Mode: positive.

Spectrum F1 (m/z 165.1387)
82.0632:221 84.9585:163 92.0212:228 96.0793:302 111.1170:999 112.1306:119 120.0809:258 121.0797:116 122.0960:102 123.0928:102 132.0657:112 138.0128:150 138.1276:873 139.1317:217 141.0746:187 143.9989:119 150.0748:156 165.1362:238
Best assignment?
C10H17N2+; most likely C10H16N2 as [M+H]+. No structure assigned. Elutes at 3.3 min.
Peak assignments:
- 165.1362 precursor
- 138.1276 C9H16N+
- 122.0960 C8H12N+
- 120.0809 C8H10N+
- 111.1170 C8H15+
- 96.0793 C6H10N+
Structure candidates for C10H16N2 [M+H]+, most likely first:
- C1=C(C2=NCCCC2)CCCN1, p=0.14
- 2,5-diisocyano-2,4-dimethylhexane, [C-]#[N+]C(C)C(C)CC(C)(C)[N+]#[C-], p=0.06
- 1-isocyano-4-(isocyanomethyl)heptane, [C-]#[N+]CCCC(CCC)C[N+]#[C-], p=0.04
- something else, p=0.76

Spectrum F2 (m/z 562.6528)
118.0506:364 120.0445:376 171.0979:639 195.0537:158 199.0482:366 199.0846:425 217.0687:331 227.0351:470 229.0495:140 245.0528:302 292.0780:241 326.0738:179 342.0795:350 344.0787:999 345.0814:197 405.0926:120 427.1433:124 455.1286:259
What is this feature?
No confident match or formula. Elutes at 2.8 min.

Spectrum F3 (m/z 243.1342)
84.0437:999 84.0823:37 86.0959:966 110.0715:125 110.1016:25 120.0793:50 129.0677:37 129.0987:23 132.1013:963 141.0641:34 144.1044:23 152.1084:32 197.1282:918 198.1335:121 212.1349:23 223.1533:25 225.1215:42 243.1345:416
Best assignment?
Level 3: related to the [M+H]+ ion of Pyroglutamylvaline, CC(C)C(NC(=O)C1CCC(=O)N1)C(=O)O, with +CH2 (+14.0157 Da). That gives C11H18N2O4 ([M+H]+). Reads as one more CH2 (methylated form or homolog). The formula is firmer than the structure. Elutes at 2.3 min.
Peak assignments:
- 243.1345 precursor
- 225.1215 C11H17N2O3+
- 197.1282 C10H17N2O2+
- 132.1013 C6H14NO2+
- 86.0959 C5H12N+
- 84.0437 C4H6NO+

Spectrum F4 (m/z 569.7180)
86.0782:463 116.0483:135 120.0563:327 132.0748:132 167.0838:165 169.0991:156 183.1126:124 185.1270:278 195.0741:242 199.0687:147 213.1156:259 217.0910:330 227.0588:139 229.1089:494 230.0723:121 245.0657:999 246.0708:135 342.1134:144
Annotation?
No annotation. Elutes at 2.9 min.

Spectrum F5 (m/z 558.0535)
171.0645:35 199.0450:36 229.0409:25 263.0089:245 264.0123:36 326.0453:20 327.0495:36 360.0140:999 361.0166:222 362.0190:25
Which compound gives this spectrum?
Not annotated. Elutes at 2.6 min.

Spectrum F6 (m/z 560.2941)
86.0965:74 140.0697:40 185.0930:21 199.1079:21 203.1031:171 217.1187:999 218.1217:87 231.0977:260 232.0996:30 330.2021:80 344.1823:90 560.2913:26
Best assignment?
C24H42N5O10+; most likely C24H41N5O10 as [M+H]+. No structure assigned. Class: Polypeptides. Elutes at 2.3 min.
Peak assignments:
- 560.2913 precursor
- 344.1823 C15H26N3O6+
- 330.2021 C15H28N3O5+
- 231.0977 C9H15N2O5+
- 217.1187 C9H17N2O4+
- 203.1031 C8H15N2O4+
- 86.0965 C5H12N+
Structure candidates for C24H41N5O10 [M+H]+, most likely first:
- CCC(C)C(NC(=O)C(CCC(=O)O)NC(=O)C(N)C(C)O)C(=O)N1CCCC1C(=O)NC(C(=O)O)C(C)O (in silico), p=0.12
- CC(C)CC(NC(=O)C(CCC(=O)O)NC(=O)C(N)C(C)O)C(=O)N1CCCC1C(=O)NC(C(=O)O)C(C)O (in silico), p=0.07
- something else, p=0.81

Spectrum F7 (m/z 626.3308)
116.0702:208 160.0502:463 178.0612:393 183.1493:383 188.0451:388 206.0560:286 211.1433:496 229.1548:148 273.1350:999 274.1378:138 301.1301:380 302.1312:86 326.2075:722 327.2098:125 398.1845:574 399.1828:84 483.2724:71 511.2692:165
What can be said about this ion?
C31H44N7O7+; most likely C31H43N7O7 as [M+H]+. No structure assigned. Class: Carboxylic acids and derivatives. Elutes at 3.1 min.
Peak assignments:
- 229.1548 C11H21N2O3+
- 211.1433 C11H19N2O2+
- 206.0560 C9H8N3O3+
- 188.0451 C9H6N3O2+
- 183.1493 C10H19N2O+
- 178.0612 C8H8N3O2+
- 160.0502 C8H6N3O+
- 116.0702 C5H10NO2+

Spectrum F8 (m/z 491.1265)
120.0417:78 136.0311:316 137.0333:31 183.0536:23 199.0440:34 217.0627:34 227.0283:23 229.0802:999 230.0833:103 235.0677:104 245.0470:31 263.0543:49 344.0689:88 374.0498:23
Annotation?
Unknown. Elutes at 2.5 min.

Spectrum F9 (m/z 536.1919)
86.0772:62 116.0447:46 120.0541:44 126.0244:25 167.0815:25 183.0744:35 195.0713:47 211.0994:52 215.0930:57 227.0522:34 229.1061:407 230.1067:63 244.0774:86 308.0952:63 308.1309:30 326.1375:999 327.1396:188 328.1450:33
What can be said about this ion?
Unassigned. Elutes at 2.8 min.

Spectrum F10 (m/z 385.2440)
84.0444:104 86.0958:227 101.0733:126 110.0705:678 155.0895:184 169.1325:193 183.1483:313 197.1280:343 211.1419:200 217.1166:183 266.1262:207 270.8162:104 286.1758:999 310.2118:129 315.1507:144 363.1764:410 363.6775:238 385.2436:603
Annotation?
C18H33N4O5+; most likely C18H32N4O5 as [M+H]+. No structure assigned. Class: Polypeptides. Elutes at 2.0 min.
Peak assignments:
- 385.2436 precursor
- 310.2118 C16H28N3O3+
- 286.1758 C13H24N3O4+
- 266.1262 C13H18N2O4+•
- 217.1166 C9H17N2O4+
- 211.1419 C11H19N2O2+
- 197.1280 C10H17N2O2+
- 183.1483 C10H19N2O+
- 169.1325 C9H17N2O+
- 110.0705 C5H8N3+
- 86.0958 C5H12N+
- 84.0444 C4H6NO+
Structure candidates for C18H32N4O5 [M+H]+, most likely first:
- CC(C)CC(NC(=O)C1CCCN1C(=O)C(N)C(C)C)C(=O)NCC(=O)O (in silico), p=0.15
- CCC(C)C(NC(=O)C1CCCN1C(=O)C(N)C(C)C)C(=O)NCC(=O)O (in silico), p=0.04
- something else, p=0.81

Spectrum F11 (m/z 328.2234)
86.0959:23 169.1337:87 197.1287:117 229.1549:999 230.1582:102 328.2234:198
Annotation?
C16H30N3O4+; most likely C16H29N3O4 as [M+H]+. No structure assigned. Elutes at 2.3 min.
Peak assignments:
- 328.2234 precursor
- 229.1549 C11H21N2O3+
- 197.1287 C10H17N2O2+
- 169.1337 C9H17N2O+
Structure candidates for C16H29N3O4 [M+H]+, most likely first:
- Diprotin B, CC(C)CC(NC(=O)C1CCCN1C(=O)C(N)C(C)C)C(=O)O, p=0.50
- CCC(C)C(NC(=O)C1CCCN1C(=O)C(N)C(C)C)C(=O)O, p=0.31
- something else, p=0.19

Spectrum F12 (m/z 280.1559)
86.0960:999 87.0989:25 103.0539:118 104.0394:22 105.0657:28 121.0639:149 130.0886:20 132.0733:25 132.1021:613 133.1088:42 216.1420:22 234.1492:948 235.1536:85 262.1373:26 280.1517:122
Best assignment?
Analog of FA 9:4 amide of leucine; mass difference +15.9949, +O. So [M+H]+ of C15H21NO4. The scaffold is a hypothesis. Elutes at 3.1 min.
Peak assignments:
- 280.1517 precursor
- 234.1492 C14H20NO2+
- 132.1021 C6H14NO2+
- 121.0639 C8H9O+
- 86.0960 C5H12N+

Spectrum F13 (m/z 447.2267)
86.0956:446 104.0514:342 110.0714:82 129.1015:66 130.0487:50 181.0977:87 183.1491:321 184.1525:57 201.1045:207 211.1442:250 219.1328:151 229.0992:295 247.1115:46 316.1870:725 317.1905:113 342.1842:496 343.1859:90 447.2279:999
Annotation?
C19H35N4O6S+; most likely C19H34N4O6S as [M+H]+. No structure assigned. Elutes at 2.1 min.
Peak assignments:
- 342.1842 C16H28N3O3S+
- 316.1870 C14H26N3O5+
- 247.1115 C10H19N2O3S+
- 219.1328 C9H19N2O4+
- 211.1442 C11H19N2O2+
- 201.1045 C9H17N2OS+
- 183.1491 C10H19N2O+
- 181.0977 C9H13N2O2+
- 130.0487 C5H8NO3+
- 129.1015 C6H13N2O+
- 110.0714 C5H8N3+
- 104.0514 C4H10NS+
- 86.0956 C5H12N+
Structure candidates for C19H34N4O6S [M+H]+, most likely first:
- CSCCC(N)C(=O)N1CCCC1C(=O)NC(CC(C)C)C(=O)NC(CO)C(=O)O (in silico), p=0.08
- CCC(C)C(NC(=O)C1CCCN1C(=O)C(N)CCSC)C(=O)NC(CO)C(=O)O (in silico), p=0.07
- something else, p=0.85

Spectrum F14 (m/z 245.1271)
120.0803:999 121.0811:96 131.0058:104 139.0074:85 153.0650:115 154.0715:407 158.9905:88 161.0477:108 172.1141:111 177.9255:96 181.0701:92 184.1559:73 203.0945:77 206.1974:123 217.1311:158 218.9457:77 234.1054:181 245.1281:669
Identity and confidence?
Composition C14H17N2O2+; not identified further. Class: Carboxylic acids and derivatives. Elutes at 4.4 min.
Peak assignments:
- 245.1281 precursor
- 161.0477 C9H7NO2+•
- 153.0650 C7H9N2O2+
- 120.0803 C8H10N+
Structure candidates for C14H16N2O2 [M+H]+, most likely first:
- cyclo(L-Phe-D-Pro), O=C1NC(Cc2ccccc2)C(=O)N2CCCC12, p=0.34
- something else, p=0.66

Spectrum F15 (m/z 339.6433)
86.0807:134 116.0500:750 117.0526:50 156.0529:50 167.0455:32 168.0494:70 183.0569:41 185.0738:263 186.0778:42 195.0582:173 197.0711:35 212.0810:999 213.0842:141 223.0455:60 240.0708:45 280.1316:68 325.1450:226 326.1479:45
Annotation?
No annotation. Elutes at 2.9 min.

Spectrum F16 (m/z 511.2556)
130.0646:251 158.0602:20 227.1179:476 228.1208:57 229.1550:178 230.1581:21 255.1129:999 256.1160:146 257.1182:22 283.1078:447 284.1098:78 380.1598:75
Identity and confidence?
C27H35N4O6+; most likely C27H34N4O6 as [M+H]+. No structure assigned. Elutes at 3.0 min.
Peak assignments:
- 380.1598 C21H22N3O4+
- 283.1078 C16H15N2O3+
- 255.1129 C15H15N2O2+
- 229.1550 C11H21N2O3+
- 227.1179 C14H15N2O+
- 130.0646 C9H8N+

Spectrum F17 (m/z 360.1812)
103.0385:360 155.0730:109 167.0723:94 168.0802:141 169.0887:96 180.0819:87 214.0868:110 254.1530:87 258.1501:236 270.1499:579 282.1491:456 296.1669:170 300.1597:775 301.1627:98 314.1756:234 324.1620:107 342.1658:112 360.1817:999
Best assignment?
C20H26NO5+; most likely C20H25NO5 as [M+H]+. No structure assigned. Elutes at 3.2 min.
Peak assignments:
- 360.1817 precursor
- 314.1756 C19H24NO3+
- 300.1597 C18H22NO3+
- 282.1491 C18H20NO2+
- 270.1499 C17H20NO2+
- 258.1501 C16H20NO2+
- 254.1530 C17H20NO+
- 214.0868 C13H12NO2+
- 169.0887 C12H11N+•
- 168.0802 C12H10N+
- 167.0723 C12H9N+•
- 155.0730 C11H9N+•
- 103.0385 C4H7O3+

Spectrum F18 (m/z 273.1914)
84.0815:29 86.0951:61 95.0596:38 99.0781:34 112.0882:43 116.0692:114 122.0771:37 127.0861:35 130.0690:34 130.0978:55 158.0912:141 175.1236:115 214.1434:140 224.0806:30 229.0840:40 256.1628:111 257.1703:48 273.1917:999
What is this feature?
C12H25N4O3+; most likely C12H24N4O3 as [M+H]+. No structure assigned. Class: Carboxylic acids and derivatives. Elutes at 2.0 min.
Peak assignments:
- 273.1917 precursor
- 256.1628 C12H22N3O3+
- 214.1434 C11H20NO3+
- 175.1236 C11H15N2+
- 158.0912 C6H12N3O2+
- 130.0978 C5H12N3O+
- 127.0861 C6H11N2O+
- 95.0596 C5H7N2+
- 86.0951 C5H12N+
- 84.0815 C5H10N+

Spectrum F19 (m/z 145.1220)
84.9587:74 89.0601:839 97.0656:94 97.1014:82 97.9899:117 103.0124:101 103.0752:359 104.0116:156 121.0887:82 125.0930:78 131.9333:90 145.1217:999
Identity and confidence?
C8H17O2+; most likely C8H16O2 as [M+H]+. No structure assigned. Elutes at 3.5 min.
Peak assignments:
- 145.1217 precursor
- 103.0752 C5H11O2+
- 97.1014 C7H13+
- 97.0656 C6H9O+
Structure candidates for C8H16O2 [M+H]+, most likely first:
- Methyl heptanoate, CCCCCCC(=O)OC, p=0.30
- octanoate, CCCCCCCC(=O)O, p=0.30
- 6-Methylheptanoic acid, CC(C)CCCCC(=O)O, p=0.04
- 2-Methylheptanoic acid, CCCCCC(C)C(=O)O, p=0.04
- something else, p=0.32

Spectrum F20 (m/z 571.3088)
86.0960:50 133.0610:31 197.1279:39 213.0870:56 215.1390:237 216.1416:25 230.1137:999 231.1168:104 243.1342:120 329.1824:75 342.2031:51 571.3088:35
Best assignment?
C25H43N6O9+; most likely C25H42N6O9 as [M+H]+. No structure assigned. Class: Polypeptides. Elutes at 2.2 min.
Peak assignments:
- 571.3088 precursor
- 230.1137 C9H16N3O4+
- 215.1390 C10H19N2O3+
- 86.0960 C5H12N+
Structure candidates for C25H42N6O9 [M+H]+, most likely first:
- CCC(C)C(NC(=O)C(N)CCC(=O)O)C(=O)NC(C(=O)N1CCCC1C(=O)NC(CC(N)=O)C(=O)O)C(C)C, p=0.49
- something else, p=0.51

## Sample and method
Species named by the depositors: Homo sapiens
Acquired on: maXis
This injection: material: culture supernatant; setting: anaerobic; extract: SPE, 100% methanol elution; method: C18 reverse phase, positive ESI, maXis Impact HD; medium: tryptic soy broth; strain: Bifidobacterium longum subsp. longum 2-2B
Title: HMP cultures full set
Repository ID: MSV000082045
